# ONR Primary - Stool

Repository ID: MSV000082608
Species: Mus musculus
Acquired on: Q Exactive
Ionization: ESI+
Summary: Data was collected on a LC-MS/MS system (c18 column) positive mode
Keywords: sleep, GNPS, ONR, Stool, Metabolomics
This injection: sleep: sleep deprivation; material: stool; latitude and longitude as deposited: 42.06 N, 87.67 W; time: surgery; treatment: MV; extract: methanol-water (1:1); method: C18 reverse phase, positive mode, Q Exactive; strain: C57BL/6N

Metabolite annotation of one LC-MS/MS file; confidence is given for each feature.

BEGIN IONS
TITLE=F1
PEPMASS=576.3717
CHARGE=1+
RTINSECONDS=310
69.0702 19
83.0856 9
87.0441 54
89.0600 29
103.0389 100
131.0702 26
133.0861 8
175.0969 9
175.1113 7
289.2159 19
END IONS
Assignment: Likely formula C29H50O10 ([M+NH4]+, ion C29H54NO10+). Confidence 0.93.

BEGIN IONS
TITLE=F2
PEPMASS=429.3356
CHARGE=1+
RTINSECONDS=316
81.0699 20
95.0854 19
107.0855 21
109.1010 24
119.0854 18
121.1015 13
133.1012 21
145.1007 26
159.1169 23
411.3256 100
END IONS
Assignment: Level 3: related to the [M+H-H2O]+ ion of a known compound, CCOC(=O)CCC(C)C1CCC2C3CCC4CC(O)CCC4(C)C3CC(O)C12C, with +C2H2 (+26.0157 Da). Ion formula C28H45O3+. Likely change: C2H2 more (two carbons and a double bond). The formula is firmer than the structure.

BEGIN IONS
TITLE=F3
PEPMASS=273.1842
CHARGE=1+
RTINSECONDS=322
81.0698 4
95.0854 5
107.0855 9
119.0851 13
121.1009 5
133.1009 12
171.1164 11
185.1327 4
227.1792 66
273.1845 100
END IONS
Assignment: Composition C18H25O2+; not identified further. Confidence 1.00.
Candidates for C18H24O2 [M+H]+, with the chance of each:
C=C1CC23CC1CCC2C12CCCC(C)(C(=O)O1)C2C3 (in silico): 6%
O=C(O)C12CCCC1C1CCC3=CCCCC3=C1CC2: 4%
CC12CCC3C(CC=C4C=CCCC43C)C1COC2=O: 3%
C=C1CCCC2(C)CC3OC(=O)C4(CC45CC5)C3CC12: 3%
other: 84%
